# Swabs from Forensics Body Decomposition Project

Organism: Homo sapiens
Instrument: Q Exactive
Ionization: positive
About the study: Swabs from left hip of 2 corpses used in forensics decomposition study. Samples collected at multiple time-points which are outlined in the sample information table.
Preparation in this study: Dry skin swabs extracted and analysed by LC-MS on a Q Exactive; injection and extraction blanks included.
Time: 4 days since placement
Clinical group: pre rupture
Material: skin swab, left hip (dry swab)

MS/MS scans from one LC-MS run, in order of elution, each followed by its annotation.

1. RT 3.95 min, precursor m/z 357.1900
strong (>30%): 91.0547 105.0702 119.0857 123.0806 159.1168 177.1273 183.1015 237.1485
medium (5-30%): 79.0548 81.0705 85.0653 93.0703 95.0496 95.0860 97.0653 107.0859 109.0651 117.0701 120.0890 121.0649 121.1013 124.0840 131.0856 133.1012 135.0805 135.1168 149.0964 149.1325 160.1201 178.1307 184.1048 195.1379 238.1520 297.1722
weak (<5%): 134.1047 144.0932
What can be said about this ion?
Ion C18H29O7+, likely [M+H]+ of C18H28O7; structure open. Confidence 0.94.
Peak assignments: m/z 79.0548 C6H7+ | m/z 81.0705 C6H9+ | m/z 85.0653 C5H9O+ | m/z 91.0547 C7H7+ | m/z 93.0703 C7H9+ | m/z 95.0496 C6H7O+ | m/z 95.0860 C7H11+ | m/z 97.0653 C6H9O+ | m/z 105.0702 C8H9+ | m/z 107.0859 C8H11+ | m/z 109.0651 C7H9O+ | m/z 117.0701 C9H9+ | m/z 119.0857 C9H11+ | m/z 121.0649 C8H9O+ | m/z 121.1013 C9H13+ | m/z 123.0806 C8H11O+ | m/z 131.0856 C10H11+ | m/z 135.0805 C9H11O+ | m/z 135.1168 C10H15+ | m/z 149.0964 C10H13O+ | m/z 149.1325 C11H17+ | m/z 159.1168 C12H15+ | m/z 177.1273 C12H17O+ | m/z 183.1015 C10H15O3+ | m/z 195.1379 C12H19O2+ | m/z 237.1485 C14H21O3+

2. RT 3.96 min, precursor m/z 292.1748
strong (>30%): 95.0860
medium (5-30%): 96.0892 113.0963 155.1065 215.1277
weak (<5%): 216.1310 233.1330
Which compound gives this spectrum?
Ion C13H26NO6+, likely [M+NH4]+ of C13H22O6; structure open. Likely class: Carboxylic acids and derivatives. Confidence 0.99.
Peak assignments: m/z 95.0860 C7H11+ | m/z 113.0963 C7H13O+ | m/z 155.1065 C9H15O2+ | m/z 215.1277 C11H19O4+ (C2H7NO2 lost)

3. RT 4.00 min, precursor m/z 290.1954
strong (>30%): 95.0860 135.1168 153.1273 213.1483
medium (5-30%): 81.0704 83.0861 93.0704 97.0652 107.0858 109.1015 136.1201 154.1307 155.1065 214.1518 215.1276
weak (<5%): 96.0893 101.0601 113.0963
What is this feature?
Ion C14H28NO5+, likely [M+NH4]+ of C14H24O5; structure open. Confidence 0.98.
Peak assignments: m/z 81.0704 C6H9+ | m/z 83.0861 C6H11+ | m/z 93.0704 C7H9+ | m/z 95.0860 C7H11+ | m/z 97.0652 C6H9O+ | m/z 107.0858 C8H11+ | m/z 109.1015 C8H13+ | m/z 113.0963 C7H13O+ | m/z 135.1168 C10H15+ | m/z 153.1273 C10H17O+ | m/z 155.1065 C9H15O2+ | m/z 213.1483 C12H21O3+ (C2H7NO2 lost) | m/z 215.1276 C11H19O4+ (C3H9NO lost)

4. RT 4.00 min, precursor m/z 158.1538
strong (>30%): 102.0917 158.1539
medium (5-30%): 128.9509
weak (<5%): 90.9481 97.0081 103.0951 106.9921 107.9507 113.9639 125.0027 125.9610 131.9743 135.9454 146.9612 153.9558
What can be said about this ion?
Ion C9H20NO+, likely [M+H]+ of C9H19NO; structure open. Confidence 0.96.
Peak assignments: m/z 102.0917 C5H12NO+ (C4H8 lost) | m/z 158.1539 precursor

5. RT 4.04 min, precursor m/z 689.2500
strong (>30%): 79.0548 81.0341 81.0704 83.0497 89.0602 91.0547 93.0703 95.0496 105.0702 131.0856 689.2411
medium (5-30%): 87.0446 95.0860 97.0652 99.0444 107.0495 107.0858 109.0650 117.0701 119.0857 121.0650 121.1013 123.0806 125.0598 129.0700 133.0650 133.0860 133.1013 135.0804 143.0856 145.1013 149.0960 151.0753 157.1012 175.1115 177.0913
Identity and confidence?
Not annotated.

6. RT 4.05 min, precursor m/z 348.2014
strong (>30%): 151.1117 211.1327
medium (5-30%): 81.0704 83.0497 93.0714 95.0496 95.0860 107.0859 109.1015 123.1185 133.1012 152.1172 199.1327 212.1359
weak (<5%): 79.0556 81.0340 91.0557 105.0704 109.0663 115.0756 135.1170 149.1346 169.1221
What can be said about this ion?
Ion C16H30NO7+, likely [M+NH4]+ of C16H26O7; structure open. Confidence 0.93.
Peak assignments: m/z 81.0704 C6H9+ | m/z 83.0497 C5H7O+ | m/z 95.0496 C6H7O+ | m/z 95.0860 C7H11+ | m/z 107.0859 C8H11+ | m/z 109.1015 C8H13+ | m/z 135.1170 C10H15+ | m/z 151.1117 C10H15O+ | m/z 169.1221 C10H17O2+ | m/z 199.1327 C11H19O3+ | m/z 211.1327 C12H19O3+

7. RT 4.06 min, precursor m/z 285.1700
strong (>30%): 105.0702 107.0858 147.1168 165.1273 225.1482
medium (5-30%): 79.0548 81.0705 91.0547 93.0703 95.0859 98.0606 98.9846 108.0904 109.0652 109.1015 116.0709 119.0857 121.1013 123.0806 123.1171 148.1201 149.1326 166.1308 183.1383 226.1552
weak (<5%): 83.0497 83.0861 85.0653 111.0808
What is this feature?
Ion C15H25O5+, likely [M+H]+ of C15H24O5; structure open. Confidence 0.92.
Peak assignments: m/z 79.0548 C6H7+ | m/z 81.0705 C6H9+ | m/z 85.0653 C5H9O+ | m/z 91.0547 C7H7+ | m/z 93.0703 C7H9+ | m/z 95.0859 C7H11+ | m/z 105.0702 C8H9+ | m/z 107.0858 C8H11+ | m/z 109.0652 C7H9O+ | m/z 109.1015 C8H13+ | m/z 111.0808 C7H11O+ | m/z 119.0857 C9H11+ | m/z 121.1013 C9H13+ | m/z 123.0806 C8H11O+ | m/z 123.1171 C9H15+ | m/z 147.1168 C11H15+ | m/z 149.1326 C11H17+ | m/z 165.1273 C11H17O+ | m/z 183.1383 C11H19O2+ | m/z 225.1482 C13H21O3+ (C2H4O2 lost)

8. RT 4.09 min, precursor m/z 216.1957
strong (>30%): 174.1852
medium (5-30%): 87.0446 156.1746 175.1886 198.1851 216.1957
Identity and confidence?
Ion C12H26NO2+, likely [M+H]+ of C12H25NO2; structure open. Confidence 1.00.
Structure candidates for C12H25NO2 [M+H]+, most likely first: CCCCCCCCN(CCO)C(C)=O (in silico) (20%) | other (80%)
Peak assignments: m/z 87.0446 C4H7O2+ | m/z 156.1746 C10H22N+ (C2H4O2 lost) | m/z 174.1852 C10H24NO+ (C2H2O lost) | m/z 198.1851 C12H24NO+ (H2O lost) | m/z 216.1957 precursor

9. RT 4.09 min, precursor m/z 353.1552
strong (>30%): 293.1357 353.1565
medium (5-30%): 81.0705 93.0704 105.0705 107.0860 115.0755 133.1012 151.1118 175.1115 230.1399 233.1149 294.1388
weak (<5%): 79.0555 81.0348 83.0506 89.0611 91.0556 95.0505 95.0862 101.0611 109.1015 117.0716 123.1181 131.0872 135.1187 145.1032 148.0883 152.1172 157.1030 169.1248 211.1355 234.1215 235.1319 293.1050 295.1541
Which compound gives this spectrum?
Ion C16H26NaO7+, likely [M+Na]+ of C16H26O7; structure open. Confidence 0.97.
Peak assignments: m/z 81.0705 C6H9+ | m/z 93.0704 C7H9+ | m/z 95.0862 C7H11+ | m/z 105.0705 C8H9+ | m/z 107.0860 C8H11+ | m/z 109.1015 C8H13+ | m/z 115.0755 C6H11O2+ | m/z 151.1118 C10H15O+ | m/z 175.1115 C12H15O+ | m/z 233.1149 C12H18NaO3+ | m/z 235.1319 C12H20NaO3+ | m/z 293.1357 C14H22NaO5+ (C2H4O2 lost) | m/z 353.1565 precursor

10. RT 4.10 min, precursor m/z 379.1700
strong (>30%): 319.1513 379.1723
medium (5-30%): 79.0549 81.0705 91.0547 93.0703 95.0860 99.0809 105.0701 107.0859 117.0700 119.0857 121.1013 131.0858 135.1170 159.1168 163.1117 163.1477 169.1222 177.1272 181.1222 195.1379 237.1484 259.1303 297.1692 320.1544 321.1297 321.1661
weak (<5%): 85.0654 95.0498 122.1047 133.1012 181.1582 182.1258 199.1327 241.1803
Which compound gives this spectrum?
Ion C18H28NaO7+, likely [M+Na]+ of C18H28O7; structure open. Confidence 0.96.
Peak assignments: m/z 79.0549 C6H7+ | m/z 81.0705 C6H9+ | m/z 85.0654 C5H9O+ | m/z 91.0547 C7H7+ | m/z 93.0703 C7H9+ | m/z 95.0860 C7H11+ | m/z 99.0809 C6H11O+ | m/z 105.0701 C8H9+ | m/z 107.0859 C8H11+ | m/z 117.0700 C9H9+ | m/z 119.0857 C9H11+ | m/z 121.1013 C9H13+ | m/z 131.0858 C10H11+ | m/z 135.1170 C10H15+ | m/z 159.1168 C12H15+ | m/z 163.1117 C11H15O+ | m/z 163.1477 C12H19+ | m/z 169.1222 C10H17O2+ | m/z 177.1272 C12H17O+ | m/z 181.1222 C11H17O2+ | m/z 195.1379 C12H19O2+ | m/z 237.1484 C14H21O3+ | m/z 259.1303 C14H20NaO3+ | m/z 319.1513 C16H24NaO5+ (C2H4O2 lost) | m/z 379.1723 precursor

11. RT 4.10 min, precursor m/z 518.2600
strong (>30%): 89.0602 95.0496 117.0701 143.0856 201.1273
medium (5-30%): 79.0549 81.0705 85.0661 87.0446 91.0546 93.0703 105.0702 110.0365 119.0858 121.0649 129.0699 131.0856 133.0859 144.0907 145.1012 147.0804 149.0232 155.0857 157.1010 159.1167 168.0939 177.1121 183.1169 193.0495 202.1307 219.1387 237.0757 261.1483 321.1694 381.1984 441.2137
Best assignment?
Ion C24H40NO11+, likely [M+NH4]+ of C24H36O11; structure open. Confidence 0.93.
Peak assignments: m/z 79.0549 C6H7+ | m/z 81.0705 C6H9+ | m/z 87.0446 C4H7O2+ | m/z 89.0602 C4H9O2+ | m/z 91.0546 C7H7+ | m/z 93.0703 C7H9+ | m/z 95.0496 C6H7O+ | m/z 105.0702 C8H9+ | m/z 110.0365 C6H6O2+• | m/z 117.0701 C9H9+ | m/z 119.0858 C9H11+ | m/z 121.0649 C8H9O+ | m/z 129.0699 C10H9+ | m/z 131.0856 C10H11+ | m/z 143.0856 C11H11+ | m/z 145.1012 C11H13+ | m/z 147.0804 C10H11O+ | m/z 149.0232 C8H5O3+ | m/z 155.0857 C12H11+ | m/z 157.1010 C12H13+ | m/z 159.1167 C12H15+ | m/z 183.1169 C14H15+ | m/z 193.0495 C10H9O4+ | m/z 201.1273 C14H17O+ | m/z 219.1387 C14H19O2+ | m/z 237.0757 C12H13O5+ | m/z 261.1483 C16H21O3+ | m/z 321.1694 C18H25O5+ | m/z 441.2137 C22H33O9+ (C2H7NO2 lost)

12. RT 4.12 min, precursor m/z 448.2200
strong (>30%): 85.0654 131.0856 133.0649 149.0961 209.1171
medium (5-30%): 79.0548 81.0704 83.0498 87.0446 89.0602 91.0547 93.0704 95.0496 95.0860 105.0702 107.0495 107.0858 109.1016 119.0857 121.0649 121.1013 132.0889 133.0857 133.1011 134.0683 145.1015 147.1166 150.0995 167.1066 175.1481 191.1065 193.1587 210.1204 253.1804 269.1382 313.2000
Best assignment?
Ion C20H34NO10+, likely [M+NH4]+ of C20H30O10; structure open. Confidence 0.93.
Structure candidates for C20H30O10 [M+NH4]+, most likely first: CC(=O)OC(C)CC(CC(CC1CC(OC(C)=O)CC(=O)O1)OC(C)=O)OC(C)=O (7%) | CC(=O)OCC1C(COC(C)=O)C(COC(C)=O)C(COC(C)=O)C1COC(C)=O (7%) | other (86%)
Peak assignments: m/z 79.0548 C6H7+ | m/z 81.0704 C6H9+ | m/z 83.0498 C5H7O+ | m/z 85.0654 C5H9O+ | m/z 87.0446 C4H7O2+ | m/z 89.0602 C4H9O2+ | m/z 91.0547 C7H7+ | m/z 93.0704 C7H9+ | m/z 95.0496 C6H7O+ | m/z 95.0860 C7H11+ | m/z 105.0702 C8H9+ | m/z 107.0495 C7H7O+ | m/z 107.0858 C8H11+ | m/z 109.1016 C8H13+ | m/z 119.0857 C9H11+ | m/z 121.0649 C8H9O+ | m/z 121.1013 C9H13+ | m/z 131.0856 C10H11+ | m/z 133.0649 C9H9O+ | m/z 145.1015 C11H13+ | m/z 147.1166 C11H15+ | m/z 149.0961 C10H13O+ | m/z 167.1066 C10H15O2+ | m/z 175.1481 C13H19+ | m/z 191.1065 C12H15O2+ | m/z 193.1587 C13H21O+ | m/z 209.1171 C12H17O3+ | m/z 253.1804 C15H25O3+ | m/z 269.1382 C14H21O5+

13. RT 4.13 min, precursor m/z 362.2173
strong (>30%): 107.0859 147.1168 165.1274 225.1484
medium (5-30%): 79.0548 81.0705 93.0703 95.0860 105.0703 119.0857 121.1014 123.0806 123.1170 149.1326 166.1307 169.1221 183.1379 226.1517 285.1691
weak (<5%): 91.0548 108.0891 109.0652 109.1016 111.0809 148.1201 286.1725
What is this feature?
Ion C17H32NO7+, likely [M+NH4]+ of C17H28O7; structure open. Confidence 0.98.
Peak assignments: m/z 79.0548 C6H7+ | m/z 81.0705 C6H9+ | m/z 93.0703 C7H9+ | m/z 95.0860 C7H11+ | m/z 105.0703 C8H9+ | m/z 107.0859 C8H11+ | m/z 109.0652 C7H9O+ | m/z 109.1016 C8H13+ | m/z 111.0809 C7H11O+ | m/z 119.0857 C9H11+ | m/z 121.1014 C9H13+ | m/z 123.0806 C8H11O+ | m/z 123.1170 C9H15+ | m/z 147.1168 C11H15+ | m/z 149.1326 C11H17+ | m/z 165.1274 C11H17O+ | m/z 169.1221 C10H17O2+ | m/z 183.1379 C11H19O2+ | m/z 225.1484 C13H21O3+ | m/z 285.1691 C15H25O5+ (C2H7NO2 lost)

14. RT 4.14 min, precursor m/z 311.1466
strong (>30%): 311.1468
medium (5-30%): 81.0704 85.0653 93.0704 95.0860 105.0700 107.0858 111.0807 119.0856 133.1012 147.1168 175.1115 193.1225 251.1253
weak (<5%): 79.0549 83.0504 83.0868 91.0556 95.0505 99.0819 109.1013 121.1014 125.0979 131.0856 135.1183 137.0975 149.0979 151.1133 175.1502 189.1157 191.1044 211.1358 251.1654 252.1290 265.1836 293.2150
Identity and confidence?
Ion C14H24NaO6+, likely [M+Na]+ of C14H24O6; structure open. Confidence 0.99.
Peak assignments: m/z 79.0549 C6H7+ | m/z 81.0704 C6H9+ | m/z 85.0653 C5H9O+ | m/z 93.0704 C7H9+ | m/z 95.0860 C7H11+ | m/z 105.0700 C8H9+ | m/z 107.0858 C8H11+ | m/z 109.1013 C8H13+ | m/z 111.0807 C7H11O+ | m/z 119.0856 C9H11+ | m/z 121.1014 C9H13+ | m/z 131.0856 C10H11+ | m/z 147.1168 C11H15+ | m/z 175.1115 C12H15O+ | m/z 191.1044 C10H16NaO2+ | m/z 193.1225 C12H17O2+ | m/z 251.1253 C12H20NaO4+ (C2H4O2 lost) | m/z 311.1468 precursor

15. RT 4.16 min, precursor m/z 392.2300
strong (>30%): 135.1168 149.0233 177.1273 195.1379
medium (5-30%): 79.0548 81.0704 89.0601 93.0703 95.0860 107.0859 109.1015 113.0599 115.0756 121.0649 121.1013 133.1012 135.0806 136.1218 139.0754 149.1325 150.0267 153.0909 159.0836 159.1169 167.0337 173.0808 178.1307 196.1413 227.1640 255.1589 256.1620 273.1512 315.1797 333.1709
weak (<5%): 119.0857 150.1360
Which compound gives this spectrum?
Ion C18H34NO8+, likely [M+NH4]+ of C18H30O8; structure open. Confidence 0.98.
Peak assignments: m/z 79.0548 C6H7+ | m/z 81.0704 C6H9+ | m/z 89.0601 C4H9O2+ | m/z 93.0703 C7H9+ | m/z 95.0860 C7H11+ | m/z 107.0859 C8H11+ | m/z 109.1015 C8H13+ | m/z 113.0599 C6H9O2+ | m/z 115.0756 C6H11O2+ | m/z 119.0857 C9H11+ | m/z 121.0649 C8H9O+ | m/z 121.1013 C9H13+ | m/z 135.0806 C9H11O+ | m/z 135.1168 C10H15+ | m/z 139.0754 C8H11O2+ | m/z 149.0233 C8H5O3+ | m/z 149.1325 C11H17+ | m/z 153.0909 C9H13O2+ | m/z 159.1169 C12H15+ | m/z 167.0337 C8H7O4+ | m/z 173.0808 C8H13O4+ | m/z 177.1273 C12H17O+ | m/z 195.1379 C12H19O2+ | m/z 227.1640 C13H23O3+ | m/z 255.1589 C14H23O4+ | m/z 315.1797 C16H27O6+ (C2H7NO2 lost)

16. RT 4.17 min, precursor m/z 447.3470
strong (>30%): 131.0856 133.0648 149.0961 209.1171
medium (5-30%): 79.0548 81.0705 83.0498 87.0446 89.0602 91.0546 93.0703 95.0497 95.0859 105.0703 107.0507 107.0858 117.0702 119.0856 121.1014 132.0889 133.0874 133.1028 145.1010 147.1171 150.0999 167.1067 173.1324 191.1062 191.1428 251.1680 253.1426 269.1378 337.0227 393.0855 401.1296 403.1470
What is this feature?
The ion is C28H47O4+. Confidence 0.95.
Peak assignments: m/z 79.0548 C6H7+ | m/z 81.0705 C6H9+ | m/z 83.0498 C5H7O+ | m/z 87.0446 C4H7O2+ | m/z 91.0546 C7H7+ | m/z 93.0703 C7H9+ | m/z 95.0497 C6H7O+ | m/z 95.0859 C7H11+ | m/z 105.0703 C8H9+ | m/z 107.0858 C8H11+ | m/z 117.0702 C9H9+ | m/z 119.0856 C9H11+ | m/z 121.1014 C9H13+ | m/z 131.0856 C10H11+ | m/z 133.0648 C9H9O+ | m/z 145.1010 C11H13+ | m/z 147.1171 C11H15+ | m/z 149.0961 C10H13O+ | m/z 167.1067 C10H15O2+ | m/z 173.1324 C13H17+ | m/z 191.1062 C12H15O2+ | m/z 191.1428 C13H19O+ | m/z 209.1171 C12H17O3+

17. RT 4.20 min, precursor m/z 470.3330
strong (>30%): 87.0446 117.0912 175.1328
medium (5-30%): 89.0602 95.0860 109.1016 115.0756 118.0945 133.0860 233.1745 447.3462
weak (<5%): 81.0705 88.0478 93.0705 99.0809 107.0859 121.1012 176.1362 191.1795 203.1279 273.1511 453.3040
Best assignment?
Ion C22H48NO9+, likely [M+NH4]+ of C22H44O9; structure open. Confidence 0.93.
Peak assignments: m/z 81.0705 C6H9+ | m/z 87.0446 C4H7O2+ | m/z 89.0602 C4H9O2+ | m/z 95.0860 C7H11+ | m/z 99.0809 C6H11O+ | m/z 107.0859 C8H11+ | m/z 109.1016 C8H13+ | m/z 115.0756 C6H11O2+ | m/z 117.0912 C6H13O2+ | m/z 121.1012 C9H13+ | m/z 175.1328 C9H19O3+ | m/z 191.1795 C14H23+ | m/z 233.1745 C12H25O4+

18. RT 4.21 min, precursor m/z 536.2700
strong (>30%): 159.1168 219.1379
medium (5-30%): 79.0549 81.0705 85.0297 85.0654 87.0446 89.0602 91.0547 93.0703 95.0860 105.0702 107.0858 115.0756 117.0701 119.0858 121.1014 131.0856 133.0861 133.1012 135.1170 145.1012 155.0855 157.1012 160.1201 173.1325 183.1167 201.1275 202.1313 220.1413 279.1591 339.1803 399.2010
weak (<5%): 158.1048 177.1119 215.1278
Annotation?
Ion C24H42NO12+, likely [M+NH4]+ of C24H38O12; structure open. Confidence 0.98.
Peak assignments: m/z 79.0549 C6H7+ | m/z 81.0705 C6H9+ | m/z 85.0654 C5H9O+ | m/z 87.0446 C4H7O2+ | m/z 89.0602 C4H9O2+ | m/z 91.0547 C7H7+ | m/z 93.0703 C7H9+ | m/z 95.0860 C7H11+ | m/z 105.0702 C8H9+ | m/z 107.0858 C8H11+ | m/z 115.0756 C6H11O2+ | m/z 117.0701 C9H9+ | m/z 119.0858 C9H11+ | m/z 121.1014 C9H13+ | m/z 131.0856 C10H11+ | m/z 135.1170 C10H15+ | m/z 145.1012 C11H13+ | m/z 155.0855 C12H11+ | m/z 157.1012 C12H13+ | m/z 159.1168 C12H15+ | m/z 173.1325 C13H17+ | m/z 183.1167 C14H15+ | m/z 201.1275 C14H17O+ | m/z 215.1278 C11H19O4+ | m/z 219.1379 C14H19O2+ | m/z 279.1591 C16H23O4+ | m/z 339.1803 C18H27O6+ | m/z 399.2010 C20H31O8+
